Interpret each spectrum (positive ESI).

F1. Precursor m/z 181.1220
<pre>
181.1222 100% [C11H17O2+ (precursor)]
135.1167 23% [C10H15+ (CH2O2 lost)]
163.1117 18% [C11H15O+ (H2O lost)]
107.0855 11% [C8H11+ (C3H6O2 lost)]
121.1011 9%
95.0854 7% [C7H11+ (C4H6O2 lost)]
145.1011 5% [C11H13+ (2 H2O lost)]
93.0698 5% [C7H9+ (C4H8O2 lost)]
81.0700 5% [C6H9+ (C5H8O2 lost)]
56.9652 4%
139.0753 4% [C8H11O2+ (C3H6 lost)]
67.0545 3% [C5H7+ (C6H10O2 lost)]
123.0802 2% [C8H11O+ (C3H6O lost)]
79.0544 2% [C6H7+ (C5H10O2 lost)]
125.0597 2% [C7H9O2+ (C4H8 lost)]
121.0649 2% [C8H9O+ (C3H8O lost)]
119.0854 2% [C9H11+ (C2H6O2 lost)]
153.1272 1% [C10H17O+ (CO lost)]
69.0701 1% [C5H9+ (C6H8O2 lost)]
97.9914 1%
97.0647 1% [C6H9O+ (C5H8O lost)]
55.0547 1% [C4H7+ (C7H10O2 lost)]
136.1198 1%
109.1013 1% [C8H13+ (C3H4O2 lost)]
137.1323 1% [C10H17+ (CO2 lost)]
91.0541 1% [C7H7+ (C4H10O2 lost)]
164.1155 1%
59.0495 1% [C3H7O+ (C8H10O lost)]
57.0702 1% [C4H9+ (C7H8O2 lost)]
147.0665 1%
85.0648 1%
138.0618 1%
71.0493 1%
83.0494 1%
105.0701 1% [C8H9+ (C3H8O2 lost)]
95.0493 1%
</pre>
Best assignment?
Level 2: Dihydroactinidiolide | C11H16O2 | [M+H]+ | C1=C2C(C)(C)CCCC2(C)OC1=O. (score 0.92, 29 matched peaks). Retention 190 s.

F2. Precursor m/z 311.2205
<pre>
293.2104 100% [C18H29O3+ (H2O lost)]
81.0700 35% [C6H9+]
275.1999 33% [C18H27O2+ (2 H2O lost)]
109.0647 29% [C7H9O+]
95.0855 28% [C7H11+]
97.0648 22% [C6H9O+]
83.0492 19% [C5H7O+]
69.0337 19% [C4H5O+]
93.0699 19% [C7H9+]
67.0545 17% [C5H7+]
107.0854 17% [C8H11+]
83.0856 16% [C6H11+]
121.1011 15%
57.0339 15% [C3H5O+]
123.0803 14% [C8H11O+ (C10H20O3 lost)]
113.0596 14% [C6H9O2+ (C12H22O2 lost)]
149.1325 14% [C11H17+ (C7H14O4 lost)]
119.0855 14% [C9H11+ (C9H20O4 lost)]
69.0701 13% [C5H9+]
133.1011 12% [C10H13+ (C8H18O4 lost)]
109.1012 11% [C8H13+]
111.0804 11% [C7H11O+]
79.0543 11% [C6H7+]
247.2053 11% [C17H27O+ (CH2O2 + H2O lost)]
95.0491 10% [C6H7O+]
105.0698 10% [C8H9+]
135.1167 10% [C10H15+ (C8H16O4 lost)]
55.0547 10% [C4H7+]
219.1745 9% [C15H23O+ (C3H8O3 lost)]
231.1590 9% [C12H23O4+ (C6H8 lost)]
91.0542 8% [C7H7+]
131.0854 8% [C10H11+ (C8H20O4 lost)]
147.1168 8% [C11H15+ (C7H16O4 lost)]
159.1169 8% [C12H15+ (C6H16O4 lost)]
294.2138 8%
85.0648 8% [C5H9O+]
</pre>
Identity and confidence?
Composition C18H31O4+; not identified further. Retention 195 s.

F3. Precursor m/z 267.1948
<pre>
249.1848 100% [C16H25O2+ (H2O lost)]
81.0700 75% [C6H9+ (C10H18O3 lost)]
95.0854 59% [C7H11+ (C9H16O3 lost)]
93.0698 56% [C7H9+ (C9H18O3 lost)]
121.1011 47%
107.0855 42% [C8H11+ (C8H16O3 lost)]
79.0544 41% [C6H7+ (C10H20O3 lost)]
73.0286 40%
133.1010 39% [C10H13+ (C6H14O3 lost)]
67.0545 39% [C5H7+]
123.0803 39% [C8H11O+ (C8H16O2 lost)]
89.0597 35%
125.0961 35% [C8H13O+ (C8H14O2 lost)]
119.0854 33% [C9H11+ (C7H16O3 lost)]
83.0492 32% [C5H7O+ (C11H20O2 lost)]
109.0647 31% [C7H9O+ (C9H18O2 lost)]
97.1012 30% [C7H13+ (C9H14O3 lost)]
137.0960 28% [C9H13O+ (C7H14O2 lost)]
109.1012 27% [C8H13+ (C8H14O3 lost)]
91.0543 27% [C7H7+ (C9H20O3 lost)]
267.1951 26% [C16H27O3+ (precursor)]
83.0856 26% [C6H11+ (C10H16O3 lost)]
135.1167 25% [C10H15+ (C6H12O3 lost)]
105.0698 25% [C8H9+ (C8H18O3 lost)]
69.0702 23% [C5H9+ (C11H18O3 lost)]
55.0547 19% [C4H7+]
71.0493 19% [C4H7O+ (C12H20O2 lost)]
231.1739 19% [C16H23O+ (2 H2O lost)]
147.1167 18% [C11H15+ (C5H12O3 lost)]
131.0854 17% [C10H11+ (C6H16O3 lost)]
249.1480 17%
95.0491 15% [C6H7O+ (C10H20O2 lost)]
133.0861 14%
97.0647 14% [C6H9O+ (C10H18O2 lost)]
111.0804 14% [C7H11O+ (C9H16O2 lost)]
145.1011 14% [C11H13+ (C5H14O3 lost)]
</pre>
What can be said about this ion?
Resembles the [M+H-2H2O]+ spectrum of FA 18:2;O3 (m/z 293.2111); the precursor differs by -C2H2. (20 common, 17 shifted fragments) Ion formula C16H27O3+. The link is tentative. Retention 194 s.

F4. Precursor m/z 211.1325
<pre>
81.0336 100% [C5H5O+ (C7H14O2 lost)]
193.1222 68% [C12H17O2+ (H2O lost)]
83.0856 49% [C6H11+ (C6H8O3 lost)]
95.0491 43% [C6H7O+ (C6H12O2 lost)]
147.1168 38% [C11H15+ (CH2O2 + H2O lost)]
81.0700 37% [C6H9+ (C6H10O3 lost)]
91.0542 36% [C7H7+ (C5H12O3 lost)]
175.1116 35% [C12H15O+ (2 H2O lost)]
157.1012 34% [C12H13+ (3 H2O lost)]
119.0855 33% [C9H11+ (C3H8O3 lost)]
133.1010 31% [C10H13+ (C2H6O3 lost)]
83.0492 31% [C5H7O+ (C7H12O2 lost)]
79.0544 30% [C6H7+ (C6H12O3 lost)]
211.1327 30% [C12H19O3+ (precursor)]
105.0698 28% [C8H9+ (C4H10O3 lost)]
67.0545 28% [C5H7+ (C7H12O3 lost)]
93.0698 24% [C7H9+ (C5H10O3 lost)]
95.0855 24% [C7H11+ (C5H8O3 lost)]
131.0855 21% [C10H11+ (C2H8O3 lost)]
55.0547 20% [C4H7+ (C8H12O3 lost)]
129.0698 19% [C10H9+ (C2H10O3 lost)]
111.0803 18% [C7H11O+ (C5H8O2 lost)]
107.0854 15% [C8H11+ (C4H8O3 lost)]
121.1012 14%
69.0701 13% [C5H9+ (C7H10O3 lost)]
109.0647 13% [C7H9O+ (C5H10O2 lost)]
149.0963 12% [C10H13O+ (C2H6O2 lost)]
97.1010 11% [C7H13+ (C5H6O3 lost)]
97.0649 10% [C6H9O+ (C6H10O2 lost)]
71.0494 10% [C4H7O+ (C8H12O2 lost)]
109.1013 9% [C8H13+ (C4H6O3 lost)]
165.1275 9% [C11H17O+ (CH2O2 lost)]
69.0336 8% [C4H5O+ (C8H14O2 lost)]
107.0490 8% [C7H7O+ (C5H12O2 lost)]
87.0442 8% [C4H7O2+ (C8H12O lost)]
175.1479 7%
</pre>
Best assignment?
Composition C12H19O3+; not identified further. Retention 196 s.

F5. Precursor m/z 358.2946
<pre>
144.1382 100%
212.1645 78% [C12H22NO2+ (C8H18O2 lost)]
194.1538 70% [C12H20NO+ (C8H20O3 lost)]
230.1750 53% [C12H24NO3+ (C8H16O lost)]
323.2575 42% [C20H35O3+ (H2O + NH3 lost)]
81.0700 37% [C6H9+]
109.1011 33% [C8H13+]
119.0854 27% [C9H11+]
67.0545 26% [C5H7+]
93.0698 26% [C7H9+]
95.0854 25% [C7H11+]
131.0855 23% [C10H11+]
57.0703 22% [C4H9+]
107.0855 21% [C8H11+]
79.0543 21% [C6H7+]
91.0542 20% [C7H7+]
133.1011 19% [C10H13+]
71.0494 19% [C4H7O+]
109.0648 19% [C7H9O+]
158.1539 19% [C9H20NO+]
127.1117 17% [C8H15O+]
97.0648 17% [C6H9O+]
136.1119 17%
105.0698 16% [C8H9+]
121.1012 16%
135.1167 16% [C10H15+]
145.1012 16% [C11H13+]
69.0701 16% [C5H9+]
135.0803 15% [C9H11O+]
102.0913 15%
340.2844 14% [C20H38NO3+ (H2O lost)]
147.1167 14% [C11H15+]
157.1010 12% [C12H13+]
117.0698 12% [C9H9+]
159.1167 12% [C12H15+ (C8H25NO4 lost)]
57.0339 12% [C3H5O+]
</pre>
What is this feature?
Composition C20H40NO4+; not identified further. Retention 190 s.

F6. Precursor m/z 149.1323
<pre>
149.1324 100% [C11H17+ (precursor)]
93.0699 73% [C7H9+ (C4H8 lost)]
107.0854 58% [C8H11+ (C3H6 lost)]
81.0700 49% [C6H9+ (C5H8 lost)]
121.1011 32%
87.0441 31%
79.0543 31% [C6H7+ (C5H10 lost)]
132.0655 26%
56.9652 23%
67.0545 23% [C5H7+ (C6H10 lost)]
104.0704 19%
91.0541 17% [C7H7+ (C4H10 lost)]
105.0333 17%
95.0855 15% [C7H11+ (C4H6 lost)]
105.0698 15% [C8H9+ (C3H8 lost)]
122.0191 14%
69.0701 13% [C5H9+ (C6H8 lost)]
86.0601 13%
131.0849 11%
107.0491 11%
56.0499 11%
55.0547 9% [C4H7+ (C7H10 lost)]
121.0285 9%
57.0339 7%
121.0647 6%
67.9351 6%
55.0182 4%
99.0031 4%
81.0336 3%
95.0487 3%
122.0815 3%
82.0732 3%
95.0307 2%
83.0857 2%
132.0035 2%
103.0543 2%
</pre>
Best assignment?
Composition C11H17+; not identified further. Retention 191 s.

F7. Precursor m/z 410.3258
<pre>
374.3053 100% [C24H40NO2+ (2 H2O lost)]
392.3163 94% [C24H42NO3+ (H2O lost)]
357.2787 63% [C24H37O2+ (2 H2O + NH3 lost)]
81.0699 21% [C6H9+]
119.0857 16% [C9H11+]
410.3271 15% [C24H44NO4+ (precursor)]
109.0648 15% [C7H9O+]
93.0698 14% [C7H9+]
393.3175 14%
95.0855 14% [C7H11+]
149.1322 14% [C11H17+]
147.1162 13% [C11H15+]
375.3106 13%
105.0700 12% [C8H9+]
131.0854 12% [C10H11+]
121.1011 12%
109.1012 11% [C8H13+]
91.0542 11% [C7H7+]
107.0854 11% [C8H11+]
147.0804 11% [C10H11O+]
135.1167 11% [C10H15+]
95.0491 10% [C6H7O+]
67.0546 10% [C5H7+]
133.1011 10% [C10H13+]
79.0544 9% [C6H7+]
135.0805 9% [C9H11O+]
97.0648 8% [C6H9O+]
69.0703 8% [C5H9+]
247.1683 8%
83.0856 8% [C6H11+]
163.1482 8% [C12H19+]
145.1013 8% [C11H13+]
215.1799 8% [C16H23+ (C8H21NO4 lost)]
117.0698 7% [C9H9+]
57.0340 7% [C3H5O+]
221.1541 7% [C14H21O2+ (C10H23NO2 lost)]
</pre>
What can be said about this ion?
Composition C24H44NO4+; not identified further. Retention 189 s.

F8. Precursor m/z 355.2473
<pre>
319.2264 100% [C20H31O3+ (2 H2O lost)]
301.2153 43% [C20H29O2+ (3 H2O lost)]
245.1897 41% [C17H25O+ (C3H10O4 lost)]
145.1011 31% [C11H13+]
95.0855 29% [C7H11+]
81.0700 28% [C6H9+]
93.0699 27% [C7H9+]
131.0854 25% [C10H11+]
149.0961 24% [C10H13O+]
107.0855 24% [C8H11+]
337.2369 23% [C20H33O4+ (H2O lost)]
119.0855 22% [C9H11+]
121.1011 21%
57.0339 21% [C3H5O+]
67.0545 20% [C5H7+]
105.0699 20% [C8H9+]
133.1011 20% [C10H13+]
159.1168 19% [C12H15+ (C8H20O5 lost)]
79.0543 17% [C6H7+]
91.0542 17% [C7H7+]
135.1167 16% [C10H15+]
109.0647 15% [C7H9O+]
147.1168 14% [C11H15+]
69.0701 14% [C5H9+]
109.1012 13% [C8H13+]
157.1013 12% [C12H13+ (C8H22O5 lost)]
117.0699 11% [C9H9+]
89.0597 11%
320.2293 11%
73.0286 11% [C3H5O2+]
83.0492 10% [C5H7O+]
263.2002 10% [C17H27O2+ (C3H8O3 lost)]
135.0803 10% [C9H11O+]
123.0802 10% [C8H11O+]
107.0491 9% [C7H7O+]
161.0960 9% [C11H13O+ (C9H22O4 lost)]
</pre>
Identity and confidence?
Composition C20H35O5+; not identified further. Another ion of the same compound would help confirm this. Retention 191 s.

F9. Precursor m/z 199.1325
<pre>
111.0440 100% [C6H7O2+ (C5H12O lost)]
181.1222 33% [C11H17O2+ (H2O lost)]
163.1117 25% [C11H15O+ (2 H2O lost)]
135.1167 24% [C10H15+ (CH2O2 + H2O lost)]
125.0596 23% [C7H9O2+ (C4H10O lost)]
145.1011 19% [C11H13+ (3 H2O lost)]
107.0855 17% [C8H11+ (C3H8O3 lost)]
135.0803 14% [C9H11O+ (C2H8O2 lost)]
95.0854 13% [C7H11+ (C4H8O3 lost)]
93.0698 10% [C7H9+ (C4H10O3 lost)]
57.0703 9% [C4H9+ (C7H10O3 lost)]
55.0547 9% [C4H7+ (C7H12O3 lost)]
83.0492 6% [C5H7O+ (C6H12O2 lost)]
153.1274 6% [C10H17O+ (CH2O2 lost)]
85.0648 6% [C5H9O+ (C6H10O2 lost)]
121.1011 6%
81.0700 6% [C6H9+ (C5H10O3 lost)]
69.0702 5% [C5H9+ (C6H10O3 lost)]
139.0752 4%
109.1011 4%
127.0752 4%
111.0803 4%
83.0856 4%
97.0647 3%
109.0647 3%
112.0473 3%
97.1011 3%
121.0647 3%
67.0545 3%
105.0699 2%
163.1481 2%
79.0543 2%
137.1325 2%
113.0596 2%
182.1254 2%
123.0804 2%
</pre>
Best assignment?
Composition C11H19O3+; not identified further. Retention 195 s.

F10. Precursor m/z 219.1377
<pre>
219.1382 100% [C14H19O2+ (precursor)]
107.0491 73% [C7H7O+ (C7H12O lost)]
201.1272 60% [C14H17O+ (H2O lost)]
121.0648 45% [C8H9O+ (C6H10O lost)]
159.1169 42% [C12H15+ (C2H4O2 lost)]
91.0542 35% [C7H7+ (C7H12O2 lost)]
173.1324 34% [C13H17+ (CH2O2 lost)]
81.0700 33% [C6H9+ (C8H10O2 lost)]
135.0804 32% [C9H11O+ (C5H8O lost)]
191.1429 32% [C13H19O+ (CO lost)]
133.0647 31% [C9H9O+ (C5H10O lost)]
87.0441 30% [C4H7O2+ (C10H12 lost)]
117.0698 28% [C9H9+ (C5H10O2 lost)]
131.0854 28% [C10H11+ (C4H8O2 lost)]
183.1169 26% [C14H15+ (2 H2O lost)]
105.0699 25% [C8H9+ (C6H10O2 lost)]
93.0699 24% [C7H9+ (C7H10O2 lost)]
177.1272 22% [C12H17O+ (C2H2O lost)]
119.0855 21% [C9H11+ (C5H8O2 lost)]
67.0546 20% [C5H7+ (C9H12O2 lost)]
79.0544 19% [C6H7+ (C8H12O2 lost)]
95.0854 19% [C7H11+ (C7H8O2 lost)]
99.0803 19% [C6H11O+ (C8H8O lost)]
107.0854 17% [C8H11+ (C6H8O2 lost)]
157.1013 15% [C12H13+ (C2H6O2 lost)]
145.1012 13% [C11H13+ (C3H6O2 lost)]
83.0856 13% [C6H11+ (C8H8O2 lost)]
119.0492 13% [C8H7O+ (C6H12O lost)]
133.1011 13% [C10H13+ (C4H6O2 lost)]
201.1637 13%
97.0648 11% [C6H9O+ (C8H10O lost)]
95.0491 11% [C6H7O+ (C8H12O lost)]
55.0547 10% [C4H7+ (C10H12O2 lost)]
69.0701 10% [C5H9+ (C9H10O2 lost)]
56.9652 10%
121.1011 10%
</pre>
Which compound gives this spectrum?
Composition C14H19O2+; not identified further. Retention 198 s.

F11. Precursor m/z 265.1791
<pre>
247.1691 100% [C16H23O2+ (H2O lost)]
81.0700 93% [C6H9+ (C10H16O3 lost)]
95.0855 85% [C7H11+ (C9H14O3 lost)]
265.1795 78% [C16H25O3+ (precursor)]
67.0545 70% [C5H7+ (C11H18O3 lost)]
81.0336 69% [C5H5O+ (C11H20O2 lost)]
91.0542 64% [C7H7+ (C9H18O3 lost)]
95.0491 63% [C6H7O+ (C10H18O2 lost)]
93.0699 63% [C7H9+ (C9H16O3 lost)]
119.0855 61% [C9H11+ (C7H14O3 lost)]
131.0855 56% [C10H11+ (C6H14O3 lost)]
105.0698 56% [C8H9+ (C8H16O3 lost)]
107.0855 50% [C8H11+ (C8H14O3 lost)]
109.0647 49% [C7H9O+ (C9H16O2 lost)]
145.1011 49% [C11H13+ (C5H12O3 lost)]
79.0544 47% [C6H7+ (C10H18O3 lost)]
133.1012 42% [C10H13+ (C6H12O3 lost)]
121.1011 38%
109.1012 37% [C8H13+ (C8H12O3 lost)]
123.0804 31% [C8H11O+ (C8H14O2 lost)]
69.0702 29% [C5H9+ (C11H16O3 lost)]
117.0697 28% [C9H9+ (C7H16O3 lost)]
121.0647 25% [C8H9O+ (C8H16O2 lost)]
149.0962 25% [C10H13O+ (C6H12O2 lost)]
135.0802 24% [C9H11O+ (C7H14O2 lost)]
55.0547 23% [C4H7+]
135.1167 23% [C10H15+ (C6H10O3 lost)]
201.1639 22% [C15H21+ (CH2O2 + H2O lost)]
229.1589 22% [C16H21O+ (2 H2O lost)]
83.0856 22% [C6H11+ (C10H14O3 lost)]
159.1170 21% [C12H15+ (C4H10O3 lost)]
107.0491 20% [C7H7O+ (C9H18O2 lost)]
211.1479 20% [C16H19+ (3 H2O lost)]
147.1169 19% [C11H15+ (C5H10O3 lost)]
97.0646 17% [C6H9O+ (C10H16O2 lost)]
187.1479 17% [C14H19+ (C2H6O3 lost)]
</pre>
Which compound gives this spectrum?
Composition C16H25O3+; not identified further. Retention 197 s.

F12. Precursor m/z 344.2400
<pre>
81.0700 100% [C6H9+]
188.1644 77% [C10H22NO2+ (C8H12O3 lost)]
93.0698 63% [C7H9+]
95.0854 59% [C7H11+]
131.0855 53% [C10H11+]
107.0854 50% [C8H11+]
109.0647 49% [C7H9O+]
119.0854 49% [C9H11+]
121.1011 49%
79.0544 48% [C6H7+]
67.0545 46% [C5H7+]
133.1010 44% [C10H13+]
105.0698 39% [C8H9+]
69.0701 39% [C5H9+]
91.0541 39% [C7H7+]
95.0490 37% [C6H7O+]
97.0647 36% [C6H9O+]
145.1011 36% [C11H13+ (C7H21NO5 lost)]
89.0596 35%
157.1011 32% [C12H13+ (C6H21NO5 lost)]
147.1168 32% [C11H15+ (C7H19NO5 lost)]
291.1939 32% [C18H27O3+ (2 H2O + NH3 lost)]
149.0961 32% [C10H13O+ (C8H21NO4 lost)]
71.0494 30% [C4H7O+]
135.0804 29% [C9H11O+]
135.1166 28% [C10H15+]
83.0856 27% [C6H11+]
159.1168 27% [C12H15+ (C6H19NO5 lost)]
171.1166 26% [C13H15+ (C5H19NO5 lost)]
175.1115 26% [C12H15O+ (C6H19NO4 lost)]
273.1843 26% [C18H25O2+ (H9NO3 lost)]
57.0339 25% [C3H5O+]
117.0698 25% [C9H9+]
172.1695 24% [C10H22NO+ (C8H12O4 lost)]
133.0859 24%
81.0336 24% [C5H5O+]
</pre>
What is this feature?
Composition C18H34NO5+; not identified further. Retention 198 s.

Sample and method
Source given for the study: environmental samples
Acquired on: Q Exactive
Preparation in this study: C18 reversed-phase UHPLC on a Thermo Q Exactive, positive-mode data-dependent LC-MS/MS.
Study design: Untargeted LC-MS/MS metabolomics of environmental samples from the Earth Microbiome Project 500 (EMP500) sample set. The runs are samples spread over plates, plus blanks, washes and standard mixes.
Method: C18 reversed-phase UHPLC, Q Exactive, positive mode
Title: EMP 500 Metabolomics
